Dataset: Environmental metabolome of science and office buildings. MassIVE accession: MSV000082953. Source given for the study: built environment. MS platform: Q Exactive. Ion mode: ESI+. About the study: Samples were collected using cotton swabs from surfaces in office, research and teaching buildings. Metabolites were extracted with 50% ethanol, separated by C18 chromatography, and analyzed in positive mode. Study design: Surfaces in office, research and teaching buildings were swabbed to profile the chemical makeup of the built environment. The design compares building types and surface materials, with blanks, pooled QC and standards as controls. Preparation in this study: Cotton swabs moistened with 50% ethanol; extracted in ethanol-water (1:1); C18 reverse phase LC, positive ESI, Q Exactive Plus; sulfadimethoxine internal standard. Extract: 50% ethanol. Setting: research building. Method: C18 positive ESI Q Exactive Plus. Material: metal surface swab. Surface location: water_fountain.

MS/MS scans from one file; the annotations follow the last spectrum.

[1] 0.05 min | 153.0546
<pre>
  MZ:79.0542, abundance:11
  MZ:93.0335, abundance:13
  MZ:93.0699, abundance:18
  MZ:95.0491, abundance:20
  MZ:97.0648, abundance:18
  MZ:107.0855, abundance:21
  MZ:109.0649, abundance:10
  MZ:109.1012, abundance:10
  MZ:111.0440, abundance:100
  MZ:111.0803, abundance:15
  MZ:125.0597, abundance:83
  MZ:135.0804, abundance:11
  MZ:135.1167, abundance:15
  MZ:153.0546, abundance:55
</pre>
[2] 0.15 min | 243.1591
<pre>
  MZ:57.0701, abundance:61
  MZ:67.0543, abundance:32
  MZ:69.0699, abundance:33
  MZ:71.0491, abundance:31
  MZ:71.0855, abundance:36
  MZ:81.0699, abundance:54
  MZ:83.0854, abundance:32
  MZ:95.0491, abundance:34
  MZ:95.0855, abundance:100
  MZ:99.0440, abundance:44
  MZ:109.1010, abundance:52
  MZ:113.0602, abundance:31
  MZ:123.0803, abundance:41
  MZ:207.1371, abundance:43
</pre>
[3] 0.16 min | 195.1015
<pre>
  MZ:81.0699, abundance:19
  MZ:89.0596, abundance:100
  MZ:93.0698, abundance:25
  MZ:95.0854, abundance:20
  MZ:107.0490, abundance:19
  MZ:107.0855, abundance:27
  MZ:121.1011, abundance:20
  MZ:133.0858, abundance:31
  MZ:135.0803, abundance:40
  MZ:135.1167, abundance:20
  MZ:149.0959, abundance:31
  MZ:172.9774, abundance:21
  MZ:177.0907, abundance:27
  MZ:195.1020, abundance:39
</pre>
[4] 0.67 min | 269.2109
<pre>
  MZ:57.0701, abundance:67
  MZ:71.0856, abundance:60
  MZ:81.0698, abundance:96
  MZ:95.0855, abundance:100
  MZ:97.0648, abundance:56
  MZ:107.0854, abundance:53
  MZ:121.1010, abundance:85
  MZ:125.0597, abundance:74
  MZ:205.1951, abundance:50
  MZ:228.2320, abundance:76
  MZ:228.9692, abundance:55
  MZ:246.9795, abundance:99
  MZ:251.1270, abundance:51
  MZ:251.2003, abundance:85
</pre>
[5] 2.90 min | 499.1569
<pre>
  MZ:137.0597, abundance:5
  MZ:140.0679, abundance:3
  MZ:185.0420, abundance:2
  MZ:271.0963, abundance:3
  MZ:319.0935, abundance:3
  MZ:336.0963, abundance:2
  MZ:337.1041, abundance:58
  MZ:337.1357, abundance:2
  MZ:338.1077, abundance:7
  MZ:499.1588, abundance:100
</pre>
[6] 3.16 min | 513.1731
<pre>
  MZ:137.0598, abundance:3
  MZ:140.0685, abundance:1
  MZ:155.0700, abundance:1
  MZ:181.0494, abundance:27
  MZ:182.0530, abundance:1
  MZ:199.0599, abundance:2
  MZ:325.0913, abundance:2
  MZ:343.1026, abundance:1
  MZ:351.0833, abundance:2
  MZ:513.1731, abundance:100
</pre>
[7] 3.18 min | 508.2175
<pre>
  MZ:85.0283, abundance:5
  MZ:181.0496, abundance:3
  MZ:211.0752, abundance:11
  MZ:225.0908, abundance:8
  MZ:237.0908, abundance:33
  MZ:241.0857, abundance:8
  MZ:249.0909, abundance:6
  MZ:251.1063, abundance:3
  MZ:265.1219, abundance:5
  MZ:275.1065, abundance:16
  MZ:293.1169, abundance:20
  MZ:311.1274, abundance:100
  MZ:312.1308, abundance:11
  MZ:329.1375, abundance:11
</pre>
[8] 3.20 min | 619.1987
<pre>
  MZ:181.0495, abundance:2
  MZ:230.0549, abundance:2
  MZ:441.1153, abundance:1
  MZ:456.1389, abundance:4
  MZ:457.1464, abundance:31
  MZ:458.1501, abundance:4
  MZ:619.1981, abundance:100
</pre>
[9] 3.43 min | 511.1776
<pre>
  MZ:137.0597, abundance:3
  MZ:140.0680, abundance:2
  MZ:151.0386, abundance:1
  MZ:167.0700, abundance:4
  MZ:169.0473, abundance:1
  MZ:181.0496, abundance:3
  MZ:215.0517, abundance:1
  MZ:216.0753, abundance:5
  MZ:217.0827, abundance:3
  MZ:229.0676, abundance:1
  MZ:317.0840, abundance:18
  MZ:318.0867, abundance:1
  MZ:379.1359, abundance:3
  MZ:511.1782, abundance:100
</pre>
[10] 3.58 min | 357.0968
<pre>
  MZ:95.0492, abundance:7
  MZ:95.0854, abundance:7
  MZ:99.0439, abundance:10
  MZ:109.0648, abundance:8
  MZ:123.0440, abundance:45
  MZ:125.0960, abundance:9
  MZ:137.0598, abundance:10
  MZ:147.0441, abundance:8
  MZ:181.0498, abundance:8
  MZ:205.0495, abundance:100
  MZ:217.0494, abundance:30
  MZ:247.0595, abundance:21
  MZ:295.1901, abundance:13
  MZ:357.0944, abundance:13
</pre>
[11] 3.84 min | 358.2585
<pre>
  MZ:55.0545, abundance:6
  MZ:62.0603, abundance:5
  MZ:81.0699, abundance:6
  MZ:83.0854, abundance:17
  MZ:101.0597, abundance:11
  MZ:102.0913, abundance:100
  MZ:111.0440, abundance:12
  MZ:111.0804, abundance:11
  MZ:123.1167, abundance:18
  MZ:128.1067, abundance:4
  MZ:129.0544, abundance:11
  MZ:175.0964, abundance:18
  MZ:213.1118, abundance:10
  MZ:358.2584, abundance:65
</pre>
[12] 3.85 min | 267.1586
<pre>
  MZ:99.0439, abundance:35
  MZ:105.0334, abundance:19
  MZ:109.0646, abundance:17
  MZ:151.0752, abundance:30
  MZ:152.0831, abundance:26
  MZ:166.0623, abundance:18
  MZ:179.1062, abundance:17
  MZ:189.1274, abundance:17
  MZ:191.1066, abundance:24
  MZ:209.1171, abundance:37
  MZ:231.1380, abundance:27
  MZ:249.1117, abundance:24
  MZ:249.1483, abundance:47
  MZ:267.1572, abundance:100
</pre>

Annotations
1 (153.0546): Composition C8H9O3+; not identified further.
Peaks: 79.0542 C6H7+ (C2H2O3 lost); 93.0335 C6H5O+ (C2H4O2 lost); 95.0491 C6H7O+ (C2H2O2 lost); 97.0648 C6H9O+ (C2O2 lost); 109.0649 C7H9O+ (CO2 lost); 111.0440 C6H7O2+ (C2H2O lost); 125.0597 C7H9O2+ (CO lost); 153.0546 precursor
2 (243.1591): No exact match. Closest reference: 12-Hydroxy lauric acid, O=C(O)CCCCCCCCCCCO ([M+H-H2O]+ 199.1693), shifted by +43.9898 (+CO2). Ion formula C13H23O4+. The formula is firmer than the structure.
Peaks: 57.0701 C4H9+; 67.0543 C5H7+; 69.0699 C5H9+; 71.0491 C4H7O+; 71.0855 C5H11+; 81.0699 C6H9+; 83.0854 C6H11+; 95.0855 C7H11+; 99.0440 C5H7O2+; 109.1010 C8H13+; 113.0602 C6H9O2+; 207.1371 C13H19O2+ (2 H2O lost)
3 (195.1015): Composition C11H15O3+; not identified further.
Peaks: 81.0699 C6H9+; 93.0698 C7H9+; 95.0854 C7H11+; 107.0490 C7H7O+ (C4H8O2 lost); 107.0855 C8H11+ (C3H4O3 lost); 135.0803 C9H11O+ (C2H4O2 lost); 149.0959 C10H13O+ (CH2O2 lost); 177.0907 C11H13O2+ (H2O lost); 195.1020 precursor
4 (269.2109): Composition C16H29O3+; not identified further.
Peaks: 57.0701 C4H9+; 71.0856 C5H11+; 81.0698 C6H9+; 95.0855 C7H11+; 97.0648 C6H9O+; 107.0854 C8H11+; 125.0597 C7H9O2+; 205.1951 C15H25+ (CH2O2 + H2O lost); 251.2003 C16H27O2+ (H2O lost)
5 (499.1569): Likely formula C24H28O10 ([M+Na]+, ion C24H28NaO10+).
Structure candidates for C24H28O10 [M+Na]+, most likely first: 0.11 COc1cc(C2Oc3ccc(C(C)=O)cc3C2CO)ccc1OC1OC(CO)C(O)C(O)C1O (in silico); 0.10 COc1ccc(CCC2Cc3cc(OC4OC(CO)C(O)C(O)C4O)cc(O)c3C(=O)O2)cc1; 0.79 none of these
Peaks: 137.0597 C8H9O2+; 271.0963 C16H15O4+; 319.0935 C18H16NaO4+; 337.1041 C18H18NaO5+; 499.1588 precursor
6 (513.1731): Likely formula C25H30O10 ([M+Na]+, ion C25H30NaO10+). This ion alone may not settle the call.
Peaks: 137.0598 C8H9O2+; 155.0700 C8H11O3+; 181.0494 C9H9O4+; 199.0599 C9H11O5+; 325.0913 C15H17O8+; 351.0833 C18H16NaO6+; 513.1731 precursor
7 (508.2175): Likely formula C25H30O10 ([M+NH4]+, ion C25H34NO10+). Class: Diarylheptanoids.
Peaks: 85.0283 C4H5O2+; 211.0752 C14H11O2+; 225.0908 C15H13O2+; 237.0908 C16H13O2+; 241.0857 C15H13O3+; 249.0909 C17H13O2+; 265.1219 C18H17O2+; 275.1065 C19H15O2+; 311.1274 C19H19O4+; 329.1375 C19H21O5+
8 (619.1987): Level 3: related to the [M+Na]+ ion of Eleutheroside E, COc1cc(C2OCC3C(c4cc(OC)c(OC5OC(CO)C(O)C(O)C5O)c(OC)c4)OCC23)cc(OC)c1OC1OC(CO)C(O)C(O)C1O, with -C6H10O4 (-146.0579 Da). Formula C28H36O14, [M+Na]+. Treat the relationship as a lead only.
Peaks: 181.0495 C9H9O4+; 441.1153 C21H22NaO9+; 456.1389 C22H25NaO9+•; 457.1464 C22H26NaO9+; 619.1981 precursor
9 (511.1776): Likely formula C22H32O12 ([M+Na]+, ion C22H32NaO12+). Class: Organooxygen compounds.
Structure candidates for C22H32O12 [M+Na]+, most likely first: 0.06 C=CCc1cc(OC)c(OC2OC(COC3OCC(O)(CO)C3O)C(O)C(O)C2O)c(OC)c1 (in silico); 0.04 CC=Cc1cc(OC)c(OC2OC(COC3OCC(O)C(O)C3O)C(O)C(O)C2O)c(OC)c1; 0.90 none of these
Peaks: 137.0597 C8H9O2+; 167.0700 C9H11O3+; 169.0473 C6H10NaO4+; 181.0496 C9H9O4+; 215.0517 C7H12NaO6+; 216.0753 C11H13NaO3+•; 217.0827 C11H14NaO3+; 229.0676 C8H14NaO6+; 317.0840 C11H18NaO9+; 379.1359 C17H24NaO8+; 511.1782 precursor
10 (357.0968): Likely formula C19H16O7 ([M+H]+, ion C19H17O7+). Class: Flavonoids.
Peaks: 95.0492 C6H7O+; 95.0854 C7H11+; 99.0439 C5H7O2+; 109.0648 C7H9O+; 123.0440 C7H7O2+; 137.0598 C8H9O2+; 147.0441 C9H7O2+; 181.0498 C9H9O4+; 205.0495 C11H9O4+; 217.0494 C12H9O4+; 247.0595 C13H11O5+; 357.0944 precursor
11 (358.2585): Tentative composition C19H36NO5+.
Peaks: 55.0545 C4H7+; 62.0603 C2H8NO+; 81.0699 C6H9+; 83.0854 C6H11+; 101.0597 C5H9O2+; 102.0913 C5H12NO+; 111.0440 C6H7O2+; 111.0804 C7H11O+; 123.1167 C9H15+; 128.1067 C7H14NO+; 129.0544 C6H9O3+; 175.0964 C8H15O4+; 213.1118 C11H17O4+; 358.2584 precursor
12 (267.1586): Not annotated.
